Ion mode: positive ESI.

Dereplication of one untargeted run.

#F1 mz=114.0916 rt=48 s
55.0547	3	C4H7+ (C2H5NO lost)
55.9349	1
59.0496	2
67.0546	2
68.0498	2
69.0702	64	C5H9+ (CH3NO lost)
70.0655	5	C4H8N+ (C2H4O lost)
71.0494	2
72.0811	3	C4H10N+ (C2H2O lost)
72.9374	35
73.0471	3
73.0651	9	C4H9O+ (C2H3N lost)
79.0544	6	C6H7+ (H2O + NH3 lost)
85.0649	4	C5H9O+ (CH3N lost)
87.0442	3
90.9477	11
91.0574	5
96.0808	5	C6H10N+ (H2O lost)
97.0649	6	C6H9O+ (NH3 lost)
108.9586	1
114.0915	100	precursor
Result: Ion formula C6H12NO+; adduct and structure open.

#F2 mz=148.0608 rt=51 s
55.0548	2
56.0500	5	C3H6N+ (C2H4O4 lost)
73.0651	3
83.0493	3
84.0446	100	C4H6NO+ (CH2O2 + H2O lost)
84.0810	14
85.0286	3
85.0480	4
89.9399	3
97.0077	3
101.0598	4
102.0551	33	C4H8NO2+ (CH2O2 lost)
104.0529	3
105.0337	8
107.9505	4
121.0652	3
130.0083	2
130.0503	30	C5H8NO3+ (H2O lost)
130.0867	7
130.9668	5
133.0322	3
148.0608	7	precursor
Result: [M+H]+ of C5H9NO4: glutamic acid, NC(CCC(=O)O)C(=O)O.
Possible structures for C5H9NO4 [M+H]+ (probability): glutamic acid, NC(CCC(=O)O)C(=O)O: 91%; something else: 9%

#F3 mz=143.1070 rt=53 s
55.0547	15	C4H7+ (C4H8O2 lost)
57.0704	12	C4H9+ (C4H6O2 lost)
59.0496	3
67.0546	4	C5H7+ (C3H8O2 lost)
69.0338	10	C4H5O+ (C4H10O lost)
69.0702	3
71.0494	100	C4H7O+ (C4H8O lost)
72.0528	5
73.0650	15	C4H9O+ (C4H6O lost)
79.0544	5	C6H7+ (C2H8O2 lost)
81.0700	5	C6H9+ (C2H6O2 lost)
83.0493	10	C5H7O+ (C3H8O lost)
83.0857	13	C6H11+ (C2H4O2 lost)
84.9598	5
85.0649	55	C5H9O+ (C3H6O lost)
86.0682	3
97.1012	26	C7H13+ (CH2O2 lost)
98.1046	2
107.0856	63	C8H11+ (2 H2O lost)
108.0890	6
125.0963	42	C8H13O+ (H2O lost)
126.0996	4
143.1069	17	precursor
Result: Ion formula C8H15O2+; adduct and structure open.

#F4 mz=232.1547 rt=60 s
70.0656	8	C4H8N+
72.0811	74	C4H10N+
74.0603	37	C3H8NO+
81.0701	13	C6H9+
84.0809	11	C5H10N+
86.0602	20	C4H8NO+
86.0965	100	C5H12N+
87.0999	17
95.0492	23	C6H7O+
97.0649	43	C6H9O+
99.0441	11	C5H7O2+
109.0650	13	C7H9O+
110.0716	7
111.0807	8	C7H11O+
118.0864	12	C5H12NO2+
123.0810	10	C8H11O+
132.1023	19	C6H14NO2+
139.0757	10	C8H11O2+ (C3H11NO2 lost)
141.0915	17	C8H13O2+ (C3H9NO2 lost)
151.0756	15	C9H11O2+ (C2H11NO2 lost)
153.0911	17	C9H13O2+ (C2H9NO2 lost)
169.0863	10	C9H13O3+ (C2H9NO lost)
179.0709	8
186.0226	9
187.1449	9
197.0812	15
199.0968	22
215.0914	16
Result: Ion formula C11H22NO4+; adduct and structure open.

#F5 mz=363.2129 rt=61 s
70.0655	7	C4H8N+
72.0812	17	C4H10N+
81.0337	8	C5H5O+
84.0446	4
84.0810	14	C5H10N+
86.0966	38	C5H12N+
87.0998	4
116.0709	6	C5H10NO2+
129.1024	5	C6H13N2O+
150.0918	14	C9H12NO+
164.1072	30	C10H14NO+
166.1230	18	C10H16NO+
168.1022	6	C9H14NO2+
182.1181	6	C10H16NO2+
186.1128	7	C9H16NO3+
196.0972	7	C10H14NO3+
200.1286	28	C10H18NO3+
201.1321	4
218.1390	7	C10H20NO4+
231.1709	7	C11H23N2O3+
241.1548	6	C12H21N2O3+
263.1754	12	C15H23N2O2+
281.1862	7	C15H25N2O3+ (CH6O4 lost)
309.1811	100	C16H25N2O4+ (3 H2O lost)
310.1840	25
327.1914	10	C16H27N2O5+ (2 H2O lost)
345.2025	8	C16H29N2O6+ (H2O lost)
363.2138	5	precursor
Result: Ion C16H31N2O7+, likely [M+H]+ of C16H30N2O7; structure open.

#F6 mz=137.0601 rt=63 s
55.0184	1	C3H3O+ (C5H6O lost)
55.9349	2
67.0547	2	C5H7+ (C3H2O2 lost)
72.0811	1
79.0544	3	C6H7+ (C2H2O2 lost)
81.0700	9	C6H9+ (C2O2 lost)
91.0542	10	C7H7+ (CH2O2 lost)
93.0700	5	C7H9+ (CO2 lost)
94.0413	3	C6H6O+•
95.0492	3	C6H7O+ (C2H2O lost)
95.0856	3
96.0447	1
97.0649	3
108.0810	1
109.0650	10	C7H9O+ (CO lost)
109.0763	1
110.0602	4
111.0555	2
113.9641	2
114.9712	2
119.0495	4	C8H7O+ (H2O lost)
120.0447	1
121.0650	2
122.0364	14	C7H6O2+•
123.0399	1
123.0681	1
128.9512	4
137.0601	100	precursor
Result: Ion formula C8H9O2+; adduct and structure open. Possibly formed in the source.

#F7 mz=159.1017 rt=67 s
55.0183	3
55.9349	3
72.9374	2
81.0700	10	C6H9+ (C2H6O3 lost)
95.0856	6	C7H11+ (CH2O2 + H2O lost)
97.0649	100	C6H9O+ (C2H6O2 lost)
98.0682	7
99.0805	4	C6H11O+ (C2H4O2 lost)
113.9639	11
123.0806	6	C8H11O+ (2 H2O lost)
128.9510	4
131.9745	3
135.9457	2
141.0913	38	C8H13O2+ (H2O lost)
142.0946	4
Result: Ion C8H15O3+, likely [M+H]+ of C8H14O3; structure open.

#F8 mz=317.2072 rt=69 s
70.0654	10	C4H8N+
72.0811	4	C4H10N+
84.0809	100	C5H10N+
85.0842	5
86.0965	13	C5H12N+
87.0441	2
98.0964	4	C6H12N+
116.0708	7	C5H10NO2+
128.0708	18	C6H10NO2+
129.1024	9	C6H13N2O+
130.0866	40	C6H12NO2+
132.1022	3
140.0708	9	C7H10NO2+
141.0912	6	C8H13O2+
142.0865	17	C7H12NO2+
147.1131	32	C6H15N2O2+
158.0812	3
173.1286	3
186.0764	23	C8H12NO4+
187.0796	3
203.1030	5	C8H15N2O4+
254.1753	6	C14H24NO3+ (CH5NO2 lost)
265.1907	3
271.2021	3
273.0537	13
300.1804	2
301.1183	3
317.2072	27	precursor
Result: Ion C15H29N2O5+, likely [M+H]+ of C15H28N2O5; structure open. Class: Carboxylic acids and derivatives.
Possible structures for C15H28N2O5 [M+H]+ (probability): 9-[[(5S)-5-amino-5-carboxypentyl]amino]-9-oxononanoic acid, NC(CCCCNC(=O)CCCCCCCC(=O)O)C(=O)O: 13%; 9-[[(1S)-5-amino-1-carboxypentyl]amino]-9-oxononanoic acid, NCCCCC(NC(=O)CCCCCCCC(=O)O)C(=O)O (in silico): 4%; something else: 83%

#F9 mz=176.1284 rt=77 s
55.9349	3
70.0655	3
81.0701	9	C6H9+ (C2H9NO3 lost)
88.0217	3
88.9686	4
95.0856	12	C7H11+ (CH7NO3 lost)
97.0077	4
97.0649	53	C6H9O+ (C2H9NO2 lost)
98.0683	6
99.0806	3
106.9921	8
107.9506	3
113.0961	7	C7H13O+ (CH5NO2 lost)
123.0807	18	C8H11O+ (2 H2O + NH3 lost)
125.0028	16
128.9510	19
131.9747	5
135.9458	9
136.0760	4
141.0914	100	C8H13O2+ (H2O + NH3 lost)
142.0946	8
146.9617	7
149.0126	3
153.9560	3
158.0028	6
159.0763	3
159.1018	4	C8H15O3+ (NH3 lost)
172.9524	10
Result: Ion C8H18NO3+, likely [M+NH4]+ of C8H14O3; structure open.
Possible structures for C8H14O3 [M+NH4]+ (probability): 5-ethyl-5-[(1R)-1-hydroxyethyl]oxolan-2-one, CCC1(C(C)O)CCC(=O)O1: 5%; 4-ethyl-5-oxohexanoic acid, CCC(CCC(=O)O)C(C)=O: 5%; 6-(1-hydroxyethyl)-5-methyloxan-2-one, CC(O)C1OC(=O)CCC1C: 4%; something else: 86%

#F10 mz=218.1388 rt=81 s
69.0703	8	C5H9+
72.0811	30	C4H10N+
84.0809	10	C5H10N+
85.0649	12	C5H9O+
86.0965	12	C5H12N+
87.0442	13	C4H7O2+
109.1014	14	C8H13+
123.0806	9	C8H11O+ (C2H9NO3 lost)
125.0601	19	C7H9O2+ (C3H11NO2 lost)
132.1022	7	C6H14NO2+ (C4H6O2 lost)
137.0965	10	C9H13O+ (CH7NO3 lost)
147.0808	8	C10H11O+ (H9NO3 lost)
148.0971	6	C6H14NO3+ (C4H6O lost)
154.1228	90	C9H16NO+ (CH2O2 + H2O lost)
154.9326	7
154.9418	9
155.1068	8	C9H15O2+ (CH5NO2 lost)
165.0914	15	C10H13O2+ (2 H2O + NH3 lost)
167.1071	9
172.1334	100	C9H18NO2+ (CH2O2 lost)
172.9434	14
172.9526	14
173.1293	7
173.1371	7
183.1020	19	C10H15O3+ (H2O + NH3 lost)
190.9535	8
200.1286	22	C10H18NO3+ (H2O lost)
218.1386	10	precursor
Result: Ion formula C10H20NO4+; adduct and structure open. Class: Carboxylic acids and derivatives.

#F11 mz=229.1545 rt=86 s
70.0654	18	C4H8N+
72.0811	21	C4H10N+
79.0545	5	C6H7+
84.0809	7	C5H10N+
85.0649	21	C5H9O+
86.0965	66	C5H12N+
93.0700	5	C7H9+
95.0855	6	C7H11+
100.0757	5	C5H10NO+
107.0855	10	C8H11+
109.0650	13	C7H9O+
111.0806	5	C7H11O+
116.0708	58	C5H10NO2+
121.1014	9	C9H13+
123.0804	7	C8H11O+
125.0599	5	C7H9O2+
125.0964	5	C8H13O+
127.0758	4	C7H11O2+
135.0809	4	C9H11O+ (C2H10N2O2 lost)
141.1025	9	C7H13N2O+ (C4H8O2 lost)
142.0865	15	C7H12NO2+ (C4H9NO lost)
149.0964	10	C10H13O+ (CH8N2O2 lost)
165.0911	7	C10H13O2+ (CH8N2O lost)
167.1067	22	C10H15O2+ (CH6N2O lost)
184.0971	4	C9H14NO3+ (C2H7N lost)
211.1080	12
212.0919	5
229.1547	100	precursor
Result: Ion C11H21N2O3+, likely [M+H]+ of C11H20N2O3; structure open.
Possible structures for C11H20N2O3 [M+H]+ (probability): Leucylproline, CC(C)CC(N)C(=O)N1CCCC1C(=O)O: 7%; H-Ile-Pro-OH, CCC(C)C(N)C(=O)N1CCCC1C(=O)O: 3%; something else: 90%

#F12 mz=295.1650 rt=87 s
70.0654	6	C4H8N+
72.0811	9	C4H10N+
84.0810	9	C5H10N+
86.0965	62	C5H12N+
87.0999	3
91.0544	4
97.0285	4
102.0551	3
110.0714	3
116.0710	4
119.0493	5	C8H7O+
120.0811	11	C8H10N+
121.0844	3
126.0550	3
129.1024	6	C6H13N2O+
132.1021	6	C6H14NO2+
133.0286	9	C8H5O2+
136.0760	100	C8H10NO+
137.0793	10
166.0862	5	C9H12NO2+
182.0815	7	C9H12NO3+
195.0293	3
214.0501	5
219.1497	3
237.1598	9	C13H21N2O2+ (C2H2O2 lost)
249.1596	5	C14H21N2O2+ (CH2O2 lost)
251.1387	3
295.1655	6	precursor
Result: [M+H]+ of C15H22N2O4: H-Leu-Tyr-OH, CC(C)CC(N)C(=O)NC(Cc1ccc(O)cc1)C(=O)O, or an isomer much like it.
Possible structures for C15H22N2O4 [M+H]+ (probability): H-Leu-Tyr-OH, CC(C)CC(N)C(=O)NC(Cc1ccc(O)cc1)C(=O)O: 22%; Ile-Tyr, CCC(C)C(N)C(=O)NC(Cc1ccc(O)cc1)C(=O)O: 7%; something else: 71%

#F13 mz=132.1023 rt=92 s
69.0702	5	C5H9+ (CH5NO2 lost)
72.9374	12
86.0965	100	C5H12N+ (CH2O2 lost)
87.0999	6
90.9477	4
99.0034	3
113.9639	11
122.0195	6
132.1021	3	precursor
Result: Ion C6H14NO2+, likely [M+H]+ of C6H13NO2; structure open.
Possible structures for C6H13NO2 [M+H]+ (probability): Leucine, CC(C)CC(N)C(=O)O: 23%; Isoleucine, CCC(C)C(N)C(=O)O: 12%; Norleucine, CCCCC(N)C(=O)O: 5%; something else: 60%

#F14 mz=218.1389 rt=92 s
84.0809	4
85.0649	4	C5H9O+
93.0701	2
95.0855	3
99.0441	26	C5H7O2+
102.0915	3
123.0806	7	C8H11O+ (C2H9NO3 lost)
125.0601	3
127.0756	6	C7H11O2+ (C3H9NO2 lost)
137.0964	5	C9H13O+ (CH7NO3 lost)
141.0913	3
147.0809	3
148.0970	4
155.1069	11	C9H15O2+ (CH5NO2 lost)
165.0912	24	C10H13O2+ (2 H2O + NH3 lost)
166.0946	3
167.1068	3
172.1334	2
183.1020	100	C10H15O3+ (H2O + NH3 lost)
184.1054	12
Result: Ion formula C10H20NO4+; adduct and structure open.

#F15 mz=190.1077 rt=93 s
60.0449	8
72.0811	2
81.0700	15	C6H9+
83.0494	2
93.0700	4
95.0856	3
105.9630	3
109.0650	19	C7H9O+ (CH7NO3 lost)
110.0683	2
111.0442	10	C6H7O2+ (C2H9NO2 lost)
116.9663	3
120.0809	2
127.0756	22	C7H11O2+ (CH5NO2 lost)
128.0790	3
130.0503	2
137.0601	100	C8H9O2+ (2 H2O + NH3 lost)
138.0634	9
139.9827	4
146.0451	2
146.0605	4
155.0704	55	C8H11O3+ (H2O + NH3 lost)
155.1068	3
156.0738	5
162.0549	13
167.9772	8
173.0811	92	C8H13O4+ (NH3 lost)
174.0847	8
190.1072	3	precursor
Result: Ion C8H16NO4+, likely [M+NH4]+ of C8H12O4; structure open.

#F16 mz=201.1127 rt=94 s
71.0495	10	C4H7O+
81.0701	6	C6H9+
85.0649	5	C5H9O+
86.0965	8
93.0700	7	C7H9+
95.0856	12	C7H11+
97.0649	7	C6H9O+
99.0441	100	C5H7O2+
100.0475	5
109.0650	5	C7H9O+ (C3H8O3 lost)
109.1013	5	C8H13+ (C2H4O4 lost)
114.0916	9
119.0858	6	C9H11+ (CH6O4 lost)
123.0807	17	C8H11O+ (C2H6O3 lost)
125.0600	10	C7H9O2+ (C3H8O2 lost)
127.0756	21	C7H11O2+ (C3H6O2 lost)
128.1072	6
131.1182	9
131.9745	4
137.0965	16	C9H13O+ (CH2O2 + H2O lost)
141.0913	15	C8H13O2+ (C2H4O2 lost)
142.1229	4
145.1337	7
147.0806	7	C10H11O+ (3 H2O lost)
155.1068	24	C9H15O2+ (CH2O2 lost)
165.0912	30	C10H13O2+ (2 H2O lost)
183.1020	59	C10H15O3+ (H2O lost)
184.1053	7
Result: Ion formula C10H17O4+; adduct and structure open.

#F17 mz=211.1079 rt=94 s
55.0547	9	C4H7+
69.0702	13	C5H9+
70.0655	13	C4H8N+
72.0811	38	C4H10N+
73.0286	9	C3H5O2+
73.0651	8	C4H9O+
86.0965	13	C5H12N+
96.0444	100	C5H6NO+
97.0479	8
98.0600	9	C5H8NO+
105.0337	39	C7H5O+
109.0650	10	C7H9O+
120.0810	12	C8H10N+ (C2H5NO3 lost)
122.0966	35	C8H12N+ (C2H3NO3 lost)
125.0601	10	C7H9O2+ (C3H6N2O lost)
135.0807	10	C9H11O+ (CH4N2O2 lost)
139.1232	13	C8H15N2+ (C2O3 lost)
149.0599	75	C9H9O2+ (CH6N2O lost)
150.0916	21	C9H12NO+ (CH3NO2 lost)
151.0757	9	C9H11O2+ (CH4N2O lost)
152.0345	18	C7H6NO3+ (C3H9N lost)
153.0911	15	C9H13O2+ (CH2N2O lost)
167.1181	12	C9H15N2O+ (CO2 lost)
187.9170	9
193.9307	15
194.0816	11	C10H12NO3+ (NH3 lost)
195.1019	10
211.1068	20	precursor
Result: Ion C10H15N2O3+, likely [M+H]+ of C10H14N2O3; structure open.
Possible structures for C10H14N2O3 [M+H]+ (probability): NCCCCNC(=O)C=C1C=CC(=O)O1 (in silico): 13%; 3-methyl-2-(1H-pyrrole-2-carbonylamino)butanoic acid, CC(C)C(NC(=O)c1ccc[nH]1)C(=O)O: 6%; CC1=CC(O)N(C2CC(C)C(=O)N2)C1=O: 3%; something else: 78%

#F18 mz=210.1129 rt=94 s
69.0702	5	C5H9+
70.0654	3	C4H8N+
72.0811	7	C4H10N+
73.0287	2	C3H5O2+
73.0651	3	C4H9O+
80.0496	1
84.0808	2	C5H10N+
86.0965	2	C5H12N+
87.0441	2	C4H7O2+
96.0444	36	C5H6NO+
97.0478	2
105.0337	9	C7H5O+
105.0700	2	C8H9+
120.0811	3	C8H10N+ (C3H6O3 lost)
122.0967	8	C8H12N+ (C3H4O3 lost)
133.1013	1
139.1233	1
149.0599	17	C9H9O2+ (C2H7NO lost)
150.0914	4	C9H12NO+ (C2H4O2 lost)
151.0756	2	C9H11O2+ (C2H5NO lost)
152.0345	2	C7H6NO3+ (C4H10 lost)
164.0709	2	C9H10NO2+ (C2H6O lost)
167.1182	3
187.9171	2
193.0861	1	C11H13O3+ (NH3 lost)
193.9306	2
194.0816	2	C10H12NO3+ (CH4 lost)
210.1128	100	precursor
Result: Ion formula C11H16NO3+; adduct and structure open.
Possible structures for C11H15NO3 [M+H]+ (probability): N,N-bis(2-hydroxyethyl)benzamide, O=C(c1ccccc1)N(CCO)CCO: 19%; something else: 81%

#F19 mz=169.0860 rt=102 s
55.0184	3
67.0547	5	C5H7+
70.0655	3
79.0545	15	C6H7+ (C3H6O3 lost)
81.0701	20	C6H9+ (C3H4O3 lost)
83.0493	4
93.0699	4
95.0856	60	C7H11+ (C2H2O3 lost)
96.0889	4
97.0649	10	C6H9O+ (C3H4O2 lost)
99.0077	3
105.0700	15	C8H9+ (CH2O2 + H2O lost)
107.0856	4
109.0286	4
109.0650	14	C7H9O+ (C2H4O2 lost)
111.0442	7	C6H7O2+ (C3H6O lost)
113.0599	5	C6H9O2+ (C3H4O lost)
123.0806	100	C8H11O+ (CH2O2 lost)
124.0761	7
124.0841	12
125.0600	13	C7H9O2+ (C2H4O lost)
128.0194	4
133.0650	3
141.0550	5	C7H9O3+ (C2H4 lost)
141.0912	5	C8H13O2+ (CO lost)
146.0302	3
151.0756	18	C9H11O2+ (H2O lost)
169.0861	18	precursor
Result: Ion formula C9H13O3+; adduct and structure open.

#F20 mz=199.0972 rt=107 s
71.0494	13	C4H7O+
81.0701	6	C6H9+
93.0700	9	C7H9+
95.0492	15	C6H7O+
95.0856	16	C7H11+
97.0649	6	C6H9O+
99.0441	100	C5H7O2+
106.9921	5
109.0650	5	C7H9O+ (C3H6O3 lost)
109.1013	7	C8H13+ (C2H2O4 lost)
119.0857	9	C9H11+ (CH4O4 lost)
123.0807	19	C8H11O+ (C2H4O3 lost)
125.0600	18	C7H9O2+ (C3H6O2 lost)
127.0756	22	C7H11O2+ (C3H4O2 lost)
128.9510	17
135.0806	5	C9H11O+ (CH2O2 + H2O lost)
135.9459	6
137.0965	23	C9H13O+ (CH2O3 lost)
138.0917	7
141.0549	6	C7H9O3+ (C3H6O lost)
141.0914	20	C8H13O2+ (C2H2O2 lost)
146.9618	5
147.0808	6
155.1068	32	C9H15O2+ (CO2 lost)
158.9616	8
165.0912	38
181.0860	5	C10H13O3+ (H2O lost)
183.1019	66
Result: Ion C10H15O4+, likely [M+H]+ of C10H14O4; structure open.
